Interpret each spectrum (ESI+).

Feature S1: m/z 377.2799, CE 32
72.0805 11 C4H10N+
108.0809 5 C7H10N+
148.1121 6 C10H14N+
162.1268 9
306.2066 34 C18H28NO3+ loss of C4H9N
360.2539 18 C22H34NO3+ loss of NH3
377.2796 100 precursor
Call: Composition C22H37N2O3+; not identified further. RT 449 s.

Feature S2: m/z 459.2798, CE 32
72.0810 5
86.0965 2
87.0442 6 C4H7O2+
89.0598 100 C4H9O2+ (piece *CCOCCO)
131.0710 3
133.0860 74 C6H13O3+ (piece *CCOCCOCCO)
177.1121 20 C8H17O4+ (piece *CCOCCOCCOCCO)
215.1390 3
217.1549 2
221.1379 3
243.1357 3
459.2757 4 precursor
Call: [M+H]+ of C20H42O11: decaethylene glycol, OCCOCCOCCOCCOCCOCCOCCOCCOCCOCCO. RT 468 s.
Candidates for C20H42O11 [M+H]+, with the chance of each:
decaethylene glycol, OCCOCCOCCOCCOCCOCCOCCOCCOCCOCCO: 91%
other: 9%

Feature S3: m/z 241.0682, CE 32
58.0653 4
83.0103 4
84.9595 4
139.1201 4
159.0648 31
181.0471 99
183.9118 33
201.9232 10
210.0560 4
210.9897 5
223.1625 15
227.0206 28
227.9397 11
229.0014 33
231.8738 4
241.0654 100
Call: No annotation. RT 451 s.

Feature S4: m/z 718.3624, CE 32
74.0601 79 C3H8NO+
84.0445 28 C4H6NO+
86.0965 43 C5H12N+
101.0712 15 C4H9N2O+
102.0553 12 C4H8NO2+
119.0817 94 C4H11N2O2+
181.0603 11 C8H9N2O3+
195.0759 36 C9H11N2O3+
197.1292 8 C10H17N2O2+
202.1178 9
212.1034 14 C9H14N3O3+
213.0878 7
217.0815 15 C8H13N2O5+
226.0814 8
227.0676 14 C10H7N6O+
230.1137 100 C9H16N3O4+
243.1328 8
244.0927 20 C9H14N3O5+
245.0767 46 C9H13N2O6+
245.1854 17 C12H25N2O3+
267.0603 15 C9H9N5O5+•
310.1058 10 C14H12N7O2+
327.1267 12 C8H19N6O8+
328.1133 18
345.1410 59 C13H21N4O7+
358.1610 35 C15H24N3O7+
373.1365 8 C14H21N4O8+
439.1458 8
441.1958 8
446.1897 9 C17H28N5O9+
456.1707 14 C17H30NO13+
457.1558 8
474.1837 55 C18H28N5O10+
559.2719 11 C23H39N6O10+
569.2585 17
587.2674 29 C24H39N6O11+
Call: Ion C30H52N7O13+, likely [M+H]+ of C30H51N7O13; structure open. RT 457 s.

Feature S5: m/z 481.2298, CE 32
86.0965 12 C5H12N+
88.0396 2
120.0809 100 C8H10N+
141.1021 5 C7H13N2O+
156.1023 7 C8H14NO2+
183.1147 3
201.1235 59 C9H17N2O3+
229.1187 21 C10H17N2O4+
235.1078 6 C12H15N2O3+
253.1180 44 C12H17N2O4+
331.1655 2
376.1884 3
436.3057 3
Call: Ion C22H33N4O8+, likely [M+H]+ of C22H32N4O8; structure open. RT 446 s.

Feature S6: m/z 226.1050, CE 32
84.9595 2
108.0790 3 C5H11NNa+
113.0211 26 C3H6NaO3+
183.9314 1
194.1152 4
208.0338 1
226.1058 100 precursor
Call: Ion C9H17NNaO4+, likely [M+Na]+ of C9H17NO4; structure open. RT 462 s.
Candidates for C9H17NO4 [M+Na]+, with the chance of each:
N-Lactoyl-leucine (N-Lac-Leu), CC(C)CC(NC(=O)C(C)O)C(=O)O: 15%
other: 85%

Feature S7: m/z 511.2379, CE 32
86.0961 1
124.0369 1
152.0323 3 C5H7NNaO3+
154.0842 4 C6H13NNaO2+
156.0272 1 C4H7NNaO4+
159.0478 1
170.0424 6 C5H9NNaO4+
180.0276 1
224.0544 1
239.0628 1
250.0327 2 C9H9NNaO6+
261.0611 1
265.1166 1 C11H18N2NaO4+
266.1013 1
267.0605 9 C11H11N2O6+
267.1666 14 C9H23N4O5+
283.1265 17 C11H20N2NaO5+
283.1982 1
285.0690 18 C9H14N2NaO7+
285.1414 1
337.1338 2 C9H22N4NaO8+
352.1526 2
378.1991 1
379.1823 1
380.1421 2 C15H23N3NaO7+
396.2107 23 C17H31N3NaO6+
398.1534 34 C15H25N3NaO8+
450.2238 1
494.2059 1
511.2378 100 precursor
Call: Ion C21H36N4NaO9+, likely [M+Na]+ of C21H36N4O9; structure open. RT 462 s.

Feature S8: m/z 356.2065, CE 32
73.0284 5 C3H5O2+
86.0965 21 C5H12N+
99.0438 2 C5H7O2+
100.1113 2 C6H14N+
116.1071 1 C6H14NO+
119.0857 2 C9H11+
133.1018 2 C10H13+
134.1178 4 C6H16NO2+
137.0963 1 C9H13O+
162.1126 9 C7H16NO3+
165.0914 7 C10H13O2+
167.0335 3 C8H7O4+
267.1235 4 C14H19O5+ loss of C4H11NO
302.7704 1
356.2067 100 precursor
Call: The ion is best explained as C18H30NO6+. RT 468 s.

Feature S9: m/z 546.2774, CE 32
70.0289 12 C3H4NO+
86.0965 40 C5H12N+
88.0394 5 C3H6NO2+
110.0712 3
112.1130 5 C7H14N+
113.0709 5 C5H9N2O+
132.1023 20 C6H14NO2+
133.0611 3
138.0916 3
141.0661 11 C6H9N2O2+
141.1019 6 C7H13N2O+
142.0498 4 C6H8NO3+
156.1024 5 C8H14NO2+
159.0767 100 C6H11N2O3+
183.1116 8
184.0972 3
187.0715 51 C7H11N2O4+
201.1235 85 C9H17N2O3+
203.1400 5 C9H19N2O3+
209.1297 2
227.1389 12 C11H19N2O3+
229.1185 29 C10H17N2O4+
239.1024 3
254.1480 4
255.1341 10 C12H19N2O4+
272.1615 3
282.1450 2
300.1536 9
302.0980 7 C11H16N3O7+
310.1401 2
318.1662 30 C13H24N3O6+
328.1495 3
344.1474 2
369.1783 3
387.1931 6 C21H27N2O5+
415.1815 18 C17H27N4O8+
Call: Ion C23H40N5O10+, likely [M+H]+ of C23H39N5O10; structure open. RT 465 s.

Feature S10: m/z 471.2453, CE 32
70.0287 4
84.0443 9 C4H6NO+
86.0965 72 C5H12N+
88.0392 8 C3H6NO2+
102.0552 8 C4H8NO2+
132.1025 10 C6H14NO2+
153.0651 4
157.0610 4 C6H9N2O3+
181.0606 15 C8H9N2O3+
185.0553 5 C7H9N2O4+
197.1287 5 C10H17N2O2+
199.0707 11 C8H11N2O4+
217.0818 44 C8H13N2O5+
225.1232 4
227.0653 4
228.0476 3
235.1092 7
245.0766 100 C9H13N2O6+
252.1336 7 C12H18N3O3+
253.1174 11
255.1715 6 C13H23N2O3+
294.1453 4 C14H20N3O4+
312.1550 33 C14H22N3O5+
330.1648 4
340.1479 16
358.1617 26 C15H24N3O7+
384.2149 18
394.1964 3
471.2420 11 precursor
Call: Composition C21H35N4O8+; not identified further. RT 463 s.

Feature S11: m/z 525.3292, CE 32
60.0558 6
65.9940 2
70.0653 22 C4H8N+
72.0806 4 C4H10N+
81.0697 2 C6H9+
84.0811 2 C5H10N+
85.0642 3 C5H9O+
86.0717 2 C3H8N3+
86.0964 3 C5H12N+
97.0888 2
98.0965 6 C6H12N+
101.0938 2
112.0867 11 C5H10N3+
113.0946 5
114.1027 12 C5H12N3+
116.0704 4 C5H10NO2+
124.0747 3
129.1022 2 C6H13N2O+
130.0978 2 C5H12N3O+
131.0850 2 C10H11+
157.1451 5 C7H17N4+
158.0931 6 C6H12N3O2+
166.0971 5 C8H12N3O+
175.1196 16 C6H15N4O2+
185.1337 2
207.2423 2
221.0467 2
261.0590 3 C8H11N3O7+•
263.1882 5 C16H25NO2+•
336.2497 10 C15H34N3O5+
446.3020 5 C25H40N3O4+ loss of CH5NO3
463.3285 31 C25H43N4O4+ loss of CH2O3
507.3176 32 C26H43N4O6+ loss of H2O
525.3265 100 precursor
Call: Ion C26H45N4O7+, likely [M+H]+ of C26H44N4O7; structure open. RT 447 s.

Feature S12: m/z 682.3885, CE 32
70.0656 30 C4H8N+
72.0809 11 C4H10N+
84.0440 10 C4H6NO+
84.0806 14 C5H10N+
86.0963 48 C5H12N+
96.9956 8
110.0715 24 C5H8N3+
112.0867 13 C5H10N3+
115.0862 14 C5H11N2O+
120.0815 10 C8H10N+
129.1025 7 C6H13N2O+
135.0110 8
136.0760 6 C8H10NO+
159.0482 26
177.0586 12
183.1125 36 C9H15N2O2+
203.1026 18 C8H15N2O4+
211.1082 13 C10H15N2O3+
225.1718 7 C11H21N4O+
302.7670 10
350.1796 12 C11H24N7O6+
367.2074 20 C15H31N2O8+
452.2979 8
640.4399 6
672.6830 10
682.3888 100 precursor
Call: Ion C30H52N9O9+, likely [M+H]+ of C30H51N9O9; structure open. Likely class: Polypeptides. RT 469 s.
Candidates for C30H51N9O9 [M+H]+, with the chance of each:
CCC(C)C(NC(=O)C(CCCNC(=N)N)NC(=O)C(NC(=O)C1CCC(=O)N1)C(C)C)C(=O)N1CCCC1C(=O)NC(CO)C(=O)O (in silico): 13%
other: 87%

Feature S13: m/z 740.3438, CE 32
56.0501 4 C3H6N+
70.0654 12 C4H8N+
72.0808 22 C4H10N+
74.0601 6 C3H8NO+
83.0606 5 C4H7N2+
84.0446 25 C4H6NO+
84.0807 20 C5H10N+
86.0965 63 C5H12N+
91.0543 4 C7H7+
93.0444 5 C5H5N2+
101.0704 9 C4H9N2O+
102.0544 11 C4H8NO2+
110.0716 100 C5H8N3+
120.0808 15 C8H10N+
129.1022 25 C6H13N2O+
130.0497 6 C5H8NO3+
136.0756 25 C8H10NO+
147.0747 6
150.0666 4 C7H8N3O+
159.0475 13
177.0574 7
185.1647 7 C10H21N2O+
195.0862 4
198.1237 4
209.0927 8 C10H13N2O3+
226.1202 8 C13H17NNaO+
227.0708 4 C14H11O3+
235.1463 5
243.1467 6 C13H20N2NaO+
244.0901 5 C7H15N3NaO5+
261.0621 7 C11H9N4O4+
367.1214 5
389.2071 6
395.2068 8
627.2552 5
740.3389 21 precursor
Call: Ion C30H51N7NaO13+, likely [M+Na]+ of C30H51N7O13; structure open. Likely class: Carboxylic acids and derivatives. This ion alone may not settle the call. RT 459 s.

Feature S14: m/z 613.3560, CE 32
72.0809 6 C4H10N+
84.0446 13 C4H6NO+
84.0809 35 C5H10N+
86.0965 28 C5H12N+
101.0717 2
102.0550 15 C4H8NO2+
110.0715 13 C5H8N3+
120.0808 8 C8H10N+
129.0664 5 C5H9N2O2+
129.1024 100 C6H13N2O+
136.0758 7 C8H10NO+
147.1133 3
195.0835 3
197.1287 11 C10H17N2O2+
222.1240 3
225.1227 2
240.1343 26 C11H18N3O3+
243.1742 3
258.1446 4
260.1971 12 C12H26N3O3+
371.2335 2
500.2700 3
613.3563 45 precursor
Call: Ion C28H49N6O9+, likely [M+H]+ of C28H48N6O9; structure open. RT 463 s.

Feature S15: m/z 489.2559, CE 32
84.0445 7 C4H6NO+
86.0965 79 C5H12N+
88.0394 6 C3H6NO2+
98.0240 2
102.0550 10 C4H8NO2+
132.1019 5 C6H14NO2+
157.0605 4
172.0605 4
181.0610 20 C8H9N2O3+
185.0571 3
199.0717 9 C8H11N2O4+
200.0553 2
217.0820 55 C8H13N2O5+
245.0770 100 C9H13N2O6+
245.1858 37 C12H25N2O3+
312.1538 3
330.1655 4 C14H24N3O6+
358.1615 16 C15H24N3O7+
Call: Ion C21H37N4O9+, likely [M+H]+ of C21H36N4O9; structure open. RT 460 s.

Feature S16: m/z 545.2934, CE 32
70.0291 3
84.0807 2
86.0965 30 C5H12N+
87.0554 26 C3H7N2O+
88.0395 6 C3H6NO2+
112.1127 2
113.0702 4
124.0407 3
132.1024 4
141.0661 8 C6H9N2O2+
141.1028 8 C7H13N2O+
156.1027 5 C8H14NO2+
158.0926 25 C6H12N3O2+
183.1131 7 C9H15N2O2+
186.0876 30 C7H12N3O3+
201.1236 100 C9H17N2O3+
203.1400 5 C9H19N2O3+
228.1365 4
229.1179 32 C10H17N2O4+
254.1486 3
264.1355 2
282.1463 3
283.1306 2
299.1748 2
300.1569 5
315.1629 2
317.1824 10 C13H25N4O5+
325.1481 4
327.1671 7 C14H23N4O5+
343.1609 41 C14H23N4O6+
386.2019 4
414.1974 25 C17H28N5O7+
482.2609 4
528.2632 3
Call: Ion C23H41N6O9+, likely [M+H]+ of C23H40N6O9; structure open. RT 460 s.

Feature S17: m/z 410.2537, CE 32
69.0699 2 C5H9+
91.0543 1 C7H7+
93.0692 1 C7H9+
125.0952 1
131.0855 1 C10H11+
152.0703 1 C8H10NO2+
159.1182 1
166.0853 1
167.0953 1
187.1129 1 C13H15O+
205.1221 1 C13H17O2+
216.1382 1 C14H18NO+
222.1491 1 C13H20NO2+
234.1490 8 C14H20NO2+
236.1635 1
248.1662 1
262.1429 1
280.1549 5 C15H22NO4+
294.1700 1 C16H24NO4+
317.2088 1
328.2245 1
346.2386 5 C21H32NO3+ loss of CH2O2 + H2O
350.1967 1 C19H28NO5+ loss of C3H8O
364.2509 4
374.2321 2 C22H32NO4+ loss of 2 H2O
392.2431 14 C22H34NO5+ loss of H2O
410.2540 100 precursor
Call: Composition C22H36NO6+; not identified further. RT 451 s.

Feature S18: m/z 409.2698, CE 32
84.0807 7 C5H10N+
86.0960 3 C5H12N+
99.0814 1 C6H11O+
101.8592 1
130.0861 2 C6H12NO2+
148.0760 3 C9H10NO+
244.1708 2 C16H22NO+
262.1802 11 C16H24NO2+
263.1640 7 C16H23O3+
280.1910 5 C16H26NO3+
302.7782 1
346.2365 6
364.2480 32 C21H34NO4+ loss of CH3NO
364.3506 2
391.2559 2
409.2696 100 precursor
Call: Composition C22H37N2O5+; not identified further. RT 457 s.

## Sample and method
Organism or sample type: Homo sapiens
Mass spectrometer: Thermo Q Exactive HF-X Orbitrap
Preparation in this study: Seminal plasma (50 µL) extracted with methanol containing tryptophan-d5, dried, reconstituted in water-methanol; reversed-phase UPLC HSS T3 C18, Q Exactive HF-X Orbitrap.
Sample: birth outcome: Not-live birth; material: seminal plasma; clinical group: low semen quality; chromatography: Reversed phase; Acquity UPLC HSS T3 C18 (100 x 2.1mm, 1.8um); seminal quality: LSQ
Dataset: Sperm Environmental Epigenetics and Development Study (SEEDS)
